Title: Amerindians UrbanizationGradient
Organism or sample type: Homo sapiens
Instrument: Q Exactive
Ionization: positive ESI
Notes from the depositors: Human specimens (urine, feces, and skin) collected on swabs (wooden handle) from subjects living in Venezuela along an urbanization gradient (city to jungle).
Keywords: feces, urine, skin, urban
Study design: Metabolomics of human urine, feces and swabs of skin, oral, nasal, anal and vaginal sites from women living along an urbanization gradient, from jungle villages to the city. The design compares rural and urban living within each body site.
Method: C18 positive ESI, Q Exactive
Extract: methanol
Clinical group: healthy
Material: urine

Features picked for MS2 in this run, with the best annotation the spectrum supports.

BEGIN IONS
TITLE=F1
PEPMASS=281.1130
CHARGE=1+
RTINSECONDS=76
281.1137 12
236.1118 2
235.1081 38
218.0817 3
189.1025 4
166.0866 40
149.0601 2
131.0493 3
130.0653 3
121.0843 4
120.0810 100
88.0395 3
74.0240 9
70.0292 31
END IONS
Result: Tentative: Asp-Phe (C13H16N2O5, [M+H]+), NC(CC(=O)O)C(=O)NC(Cc1ccccc1)C(=O)O, or a close isomer. (Organic acids and derivatives > Carboxylic acids and derivatives).
Annotated peaks: m/z 70.0292 C3H4NO+; m/z 88.0395 C3H6NO2+; m/z 120.0810 C8H10N+; m/z 130.0653 C9H8N+; m/z 131.0493 C9H7O+; m/z 149.0601 C9H9O2+; m/z 166.0866 C9H12NO2+; m/z 235.1081 C12H15N2O3+ loss of CH2O2; m/z 281.1137 precursor

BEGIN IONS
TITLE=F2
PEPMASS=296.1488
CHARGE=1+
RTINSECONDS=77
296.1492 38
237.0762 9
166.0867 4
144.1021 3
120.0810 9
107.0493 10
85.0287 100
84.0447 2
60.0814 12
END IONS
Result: Ion formula C15H22NO5+; adduct and structure open. Likely class: Fatty Acyls. Confidence 1.00.
Annotated peaks: m/z 60.0814 C3H10N+; m/z 85.0287 C4H5O2+; m/z 107.0493 C7H7O+; m/z 120.0810 C8H10N+; m/z 166.0867 C9H12NO2+; m/z 237.0762 C12H13O5+ loss of C3H9N; m/z 296.1492 precursor
Structure candidates for C15H21NO5 [M+H]+, most likely first: 4-hydroxyphenylacetoylcarnitine, C[N+](C)(C)CC(CC(=O)[O-])OC(=O)Cc1ccc(O)cc1 28%; C[N+](C)(C)CC(CC(=O)[O-])OC(=O)Cc1cccc(O)c1 (in silico) 3%; other 69%

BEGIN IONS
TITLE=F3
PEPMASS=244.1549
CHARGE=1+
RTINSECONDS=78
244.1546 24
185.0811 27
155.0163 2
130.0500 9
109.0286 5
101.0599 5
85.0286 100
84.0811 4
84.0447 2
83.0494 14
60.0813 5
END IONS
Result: Ion formula C12H22NO4+; adduct and structure open. Likely class: Fatty Acyls. Confidence 1.00.
Annotated peaks: m/z 60.0813 C3H10N+; m/z 83.0494 C5H7O+; m/z 84.0811 C5H10N+; m/z 85.0286 C4H5O2+; m/z 101.0599 C5H9O2+; m/z 109.0286 C6H5O2+; m/z 130.0500 C5H8NO3+; m/z 185.0811 C9H13O4+ loss of C3H9N; m/z 244.1546 precursor

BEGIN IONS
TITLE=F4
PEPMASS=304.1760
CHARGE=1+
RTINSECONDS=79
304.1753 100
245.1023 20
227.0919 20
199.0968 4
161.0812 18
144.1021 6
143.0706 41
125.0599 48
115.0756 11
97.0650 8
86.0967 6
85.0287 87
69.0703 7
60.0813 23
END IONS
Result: acylcarnitine; CAR 7:1;O2; C14H25NO6; [M+H]+.
Annotated peaks: m/z 60.0813 C3H10N+; m/z 69.0703 C5H9+; m/z 85.0287 C4H5O2+; m/z 86.0967 C5H12N+; m/z 97.0650 C6H9O+; m/z 115.0756 C6H11O2+; m/z 125.0599 C7H9O2+; m/z 143.0706 C7H11O3+; m/z 144.1021 C7H14NO2+; m/z 161.0812 C7H13O4+; m/z 199.0968 C10H15O4+; m/z 227.0919 C11H15O5+ loss of C3H11NO; m/z 245.1023 C11H17O6+ loss of C3H9N; m/z 304.1753 precursor

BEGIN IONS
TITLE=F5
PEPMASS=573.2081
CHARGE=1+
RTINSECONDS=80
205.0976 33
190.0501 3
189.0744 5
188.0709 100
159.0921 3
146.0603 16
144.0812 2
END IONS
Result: No annotation.

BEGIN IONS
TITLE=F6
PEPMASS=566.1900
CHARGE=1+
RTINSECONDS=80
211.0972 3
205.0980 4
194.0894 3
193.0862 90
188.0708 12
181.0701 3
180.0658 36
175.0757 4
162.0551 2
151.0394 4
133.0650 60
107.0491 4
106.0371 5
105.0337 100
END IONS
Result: Unknown.

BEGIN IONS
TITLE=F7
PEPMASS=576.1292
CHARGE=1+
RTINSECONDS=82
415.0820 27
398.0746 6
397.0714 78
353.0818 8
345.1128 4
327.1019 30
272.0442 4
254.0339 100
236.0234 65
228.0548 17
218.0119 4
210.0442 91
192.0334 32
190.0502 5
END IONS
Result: Not annotated.

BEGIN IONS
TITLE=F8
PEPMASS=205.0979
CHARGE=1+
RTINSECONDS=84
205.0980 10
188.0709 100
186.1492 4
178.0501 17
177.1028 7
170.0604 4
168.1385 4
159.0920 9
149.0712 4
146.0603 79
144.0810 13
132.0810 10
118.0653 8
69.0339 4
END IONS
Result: C11H12N2O2, [M+H]+: Tryptophan or an isomer (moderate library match). NC(Cc1c[nH]c2ccccc12)C(=O)O Could also be O=C(O)CNCc1c[nH]c2ccccc12. Belongs to Indoles and derivatives.
Annotated peaks: m/z 118.0653 C8H8N+ loss of C3H5NO2; m/z 132.0810 C9H10N+ loss of C2H3NO2; m/z 144.0810 C10H10N+ loss of CH3NO2; m/z 146.0603 C9H8NO+ loss of C2H5NO; m/z 159.0920 C10H11N2+ loss of CH2O2; m/z 170.0604 C11H8NO+ loss of H2O + NH3; m/z 188.0709 C11H10NO2+ loss of NH3; m/z 205.0980 precursor

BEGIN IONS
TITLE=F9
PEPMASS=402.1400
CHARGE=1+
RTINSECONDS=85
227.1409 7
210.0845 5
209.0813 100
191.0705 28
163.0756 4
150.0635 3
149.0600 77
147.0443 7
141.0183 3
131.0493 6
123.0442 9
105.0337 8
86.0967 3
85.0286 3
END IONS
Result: Likely formula C17H20O10 ([M+NH4]+, ion C17H24NO10+). Confidence 0.99.
Annotated peaks: m/z 105.0337 C7H5O+; m/z 123.0442 C7H7O2+; m/z 131.0493 C9H7O+; m/z 147.0443 C9H7O2+; m/z 149.0600 C9H9O2+; m/z 191.0705 C11H11O3+; m/z 209.0813 C11H13O4+

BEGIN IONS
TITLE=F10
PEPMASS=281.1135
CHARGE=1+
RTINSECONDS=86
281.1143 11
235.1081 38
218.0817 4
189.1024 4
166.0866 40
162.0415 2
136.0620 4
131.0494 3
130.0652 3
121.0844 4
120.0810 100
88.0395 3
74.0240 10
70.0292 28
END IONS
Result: Ion formula C13H17N2O5+; adduct and structure open. Confidence 1.00.
Annotated peaks: m/z 70.0292 C3H4NO+; m/z 74.0240 C2H4NO2+; m/z 120.0810 C8H10N+; m/z 166.0866 C9H12NO2+; m/z 189.1024 C11H13N2O+ loss of C2H4O4; m/z 235.1081 C12H15N2O3+ loss of CH2O2; m/z 281.1143 precursor

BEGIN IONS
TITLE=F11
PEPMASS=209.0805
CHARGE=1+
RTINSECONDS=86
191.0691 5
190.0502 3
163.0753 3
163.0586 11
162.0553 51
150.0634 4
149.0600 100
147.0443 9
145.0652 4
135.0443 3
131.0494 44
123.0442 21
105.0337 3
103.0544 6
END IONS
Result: Ion formula C11H13O4+; adduct and structure open. Confidence 1.00.
Annotated peaks: m/z 103.0544 C8H7+; m/z 123.0442 C7H7O2+ loss of C4H6O2; m/z 131.0494 C9H7O+ loss of C2H6O3; m/z 147.0443 C9H7O2+ loss of C2H6O2; m/z 149.0600 C9H9O2+ loss of C2H4O2
Structure candidates, most likely first: 5-(3,4-Dihydroxybenzyl)-4,5-dihydrofuran-2(3H)-one, O=C1CCC(Cc2ccc(O)c(O)c2)O1 as [M+H]+ 30%; 4-Hydroxy-(3',4'-dihydroxyphenyl)-valeric acid, O=C(O)CCC(O)Cc1ccc(O)c(O)c1 as [M+H-H2O]+ 11%; other 59%

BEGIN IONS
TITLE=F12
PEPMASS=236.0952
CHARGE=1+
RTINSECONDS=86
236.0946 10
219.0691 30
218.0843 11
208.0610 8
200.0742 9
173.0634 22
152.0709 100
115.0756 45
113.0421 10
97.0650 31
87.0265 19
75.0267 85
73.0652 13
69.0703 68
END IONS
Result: Likely formula C9H17NO4S ([M+H]+, ion C9H18NO4S+). Likely class: Carboxylic acids and derivatives. Confidence 0.97.
Annotated peaks: m/z 69.0703 C5H9+; m/z 73.0652 C4H9O+; m/z 75.0267 C3H7S+; m/z 87.0265 C4H7S+; m/z 97.0650 C6H9O+; m/z 113.0421 C6H9S+; m/z 115.0756 C6H11O2+; m/z 152.0709 C8H10NO2+ loss of CH8O2S; m/z 173.0634 C8H13O2S+ loss of CH5NO2; m/z 200.0742 C9H14NO2S+ loss of 2 H2O; m/z 218.0843 C9H16NO3S+ loss of H2O; m/z 219.0691 C9H15O4S+ loss of NH3; m/z 236.0946 precursor
Structure candidates for C9H17NO4S [M+H]+, most likely first: 6-(2-amino-2-carboxyethyl)sulfanylhexanoic acid, NC(CSCCCCCC(=O)O)C(=O)O 36%; other 64%

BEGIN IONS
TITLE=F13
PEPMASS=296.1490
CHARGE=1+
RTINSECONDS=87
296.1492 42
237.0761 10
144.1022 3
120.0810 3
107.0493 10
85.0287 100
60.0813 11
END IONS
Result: Ion formula C15H22NO5+; adduct and structure open. Likely class: Fatty Acyls. Confidence 1.00.
Annotated peaks: m/z 60.0813 C3H10N+; m/z 85.0287 C4H5O2+; m/z 107.0493 C7H7O+; m/z 237.0761 C12H13O5+ loss of C3H9N; m/z 296.1492 precursor
Structure candidates for C15H21NO5 [M+H]+, most likely first: 4-hydroxyphenylacetoylcarnitine, C[N+](C)(C)CC(CC(=O)[O-])OC(=O)Cc1ccc(O)cc1 28%; C[N+](C)(C)CC(CC(=O)[O-])OC(=O)Cc1cccc(O)c1 (in silico) 3%; other 69%

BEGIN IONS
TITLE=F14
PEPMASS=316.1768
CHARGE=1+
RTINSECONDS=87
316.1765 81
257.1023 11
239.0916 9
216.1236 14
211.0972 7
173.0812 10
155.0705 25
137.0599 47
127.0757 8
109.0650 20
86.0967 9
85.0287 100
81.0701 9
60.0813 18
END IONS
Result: Level 3: CAR 8:2;O2 | C15H25NO6 | [M+H]+.
Annotated peaks: m/z 60.0813 C3H10N+; m/z 81.0701 C6H9+; m/z 85.0287 C4H5O2+; m/z 86.0967 C5H12N+; m/z 109.0650 C7H9O+; m/z 127.0757 C7H11O2+; m/z 137.0599 C8H9O2+; m/z 155.0705 C8H11O3+; m/z 173.0812 C8H13O4+; m/z 211.0972 C11H15O4+; m/z 216.1236 C10H18NO4+; m/z 239.0916 C12H15O5+ loss of C3H11NO; m/z 257.1023 C12H17O6+ loss of C3H9N; m/z 316.1765 precursor

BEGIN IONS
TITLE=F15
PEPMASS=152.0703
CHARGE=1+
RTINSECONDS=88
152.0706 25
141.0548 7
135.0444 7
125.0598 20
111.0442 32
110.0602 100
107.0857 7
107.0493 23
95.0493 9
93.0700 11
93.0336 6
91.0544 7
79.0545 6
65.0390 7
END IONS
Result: Ion formula C8H10NO2+; adduct and structure open. Possibly formed in the source. Confidence 1.00.
Annotated peaks: m/z 65.0390 C5H5+ loss of C3H5NO2; m/z 79.0545 C6H7+ loss of C2H3NO2; m/z 91.0544 C7H7+ loss of CH3NO2; m/z 93.0336 C6H5O+ loss of C2H5NO; m/z 93.0700 C7H9+ loss of CHNO2; m/z 95.0493 C6H7O+ loss of C2H3NO; m/z 107.0493 C7H7O+ loss of CH3NO; m/z 110.0602 C6H8NO+ loss of C2H2O; m/z 111.0442 C6H7O2+ loss of C2H3N; m/z 125.0598 C7H9O2+ loss of HCN; m/z 135.0444 C8H7O2+ loss of NH3; m/z 152.0706 precursor

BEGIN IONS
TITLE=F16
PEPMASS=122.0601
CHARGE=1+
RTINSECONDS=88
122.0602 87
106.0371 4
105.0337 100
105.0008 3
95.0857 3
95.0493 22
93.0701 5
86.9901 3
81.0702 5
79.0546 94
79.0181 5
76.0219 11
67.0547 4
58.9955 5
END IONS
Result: Ion formula C7H8NO+; adduct and structure open. Likely class: Benzene and substituted derivatives. Confidence 1.00.
Annotated peaks: m/z 67.0547 C5H7+ loss of C2HNO; m/z 79.0181 C5H3O+ loss of C2H5N; m/z 79.0546 C6H7+ loss of HNCO; m/z 95.0493 C6H7O+ loss of HCN; m/z 105.0337 C7H5O+ loss of NH3; m/z 122.0602 precursor

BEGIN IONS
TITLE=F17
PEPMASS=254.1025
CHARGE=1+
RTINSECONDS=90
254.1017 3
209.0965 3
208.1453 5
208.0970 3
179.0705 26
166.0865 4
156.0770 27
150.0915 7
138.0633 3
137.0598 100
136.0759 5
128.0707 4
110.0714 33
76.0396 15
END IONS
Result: Likely formula C12H15NO5 ([M+H]+, ion C12H16NO5+). Likely class: Carboxylic acids and derivatives. Confidence 0.95.
Annotated peaks: m/z 76.0396 C2H6NO2+; m/z 128.0707 C6H10NO2+; m/z 136.0759 C8H10NO+; m/z 137.0598 C8H9O2+; m/z 150.0915 C9H12NO+; m/z 166.0865 C9H12NO2+ loss of C3H4O3; m/z 179.0705 C10H11O3+ loss of C2H5NO2; m/z 254.1017 precursor

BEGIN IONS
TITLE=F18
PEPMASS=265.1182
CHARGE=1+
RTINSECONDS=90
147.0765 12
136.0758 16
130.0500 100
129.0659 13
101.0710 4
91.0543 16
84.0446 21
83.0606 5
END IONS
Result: Neutral formula C13H16N2O4 ([M+H]+); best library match Phenylacetylglutamine, SMILES NC(=O)CCC(NC(=O)Cc1ccccc1)C(=O)O. Belongs to Organic acids and derivatives > Carboxylic acids and derivatives.
Annotated peaks: m/z 83.0606 C4H7N2+; m/z 84.0446 C4H6NO+; m/z 91.0543 C7H7+ benzyl/tropylium; m/z 101.0710 C4H9N2O+; m/z 129.0659 C5H9N2O2+; m/z 130.0500 C5H8NO3+ (*C(CCC(N)=O)C(=O)O); m/z 136.0758 C8H10NO+ (*NC(=O)Cc1ccccc1); m/z 147.0765 C5H11N2O3+ (*NC(CCC(N)=O)C(=O)O)

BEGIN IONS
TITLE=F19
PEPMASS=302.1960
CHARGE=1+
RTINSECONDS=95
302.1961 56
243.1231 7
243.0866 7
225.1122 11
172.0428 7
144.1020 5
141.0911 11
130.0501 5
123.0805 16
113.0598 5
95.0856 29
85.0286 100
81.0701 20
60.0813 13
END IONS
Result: acylcarnitine; CAR 8:1;O; C15H27NO5; [M+H]+.
Annotated peaks: m/z 60.0813 C3H10N+; m/z 81.0701 C6H9+; m/z 85.0286 C4H5O2+; m/z 95.0856 C7H11+; m/z 113.0598 C6H9O2+; m/z 123.0805 C8H11O+; m/z 130.0501 C5H8NO3+; m/z 141.0911 C8H13O2+; m/z 144.1020 C7H14NO2+; m/z 225.1122 C12H17O4+ loss of C3H11NO; m/z 243.1231 C12H19O5+ loss of C3H9N; m/z 302.1961 precursor

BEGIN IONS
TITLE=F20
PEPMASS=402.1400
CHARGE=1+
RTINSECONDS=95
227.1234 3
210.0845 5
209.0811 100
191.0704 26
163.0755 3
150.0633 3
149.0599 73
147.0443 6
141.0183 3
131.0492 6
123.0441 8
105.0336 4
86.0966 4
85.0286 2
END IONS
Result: Likely formula C17H20O10 ([M+NH4]+, ion C17H24NO10+). Confidence 0.99.
Annotated peaks: m/z 105.0336 C7H5O+; m/z 123.0441 C7H7O2+; m/z 131.0492 C9H7O+; m/z 147.0443 C9H7O2+; m/z 149.0599 C9H9O2+; m/z 191.0704 C11H11O3+; m/z 209.0811 C11H13O4+
Structure candidates for C17H20O10 [M+NH4]+, most likely first: O=C1CCC(Cc2ccc(O)c(OC3OC(C(=O)O)C(O)C(O)C3O)c2)O1 18%; O=C1CCC(Cc2ccc(OC3OC(C(=O)O)C(O)C(O)C3O)c(O)c2)O1 10%; other 72%
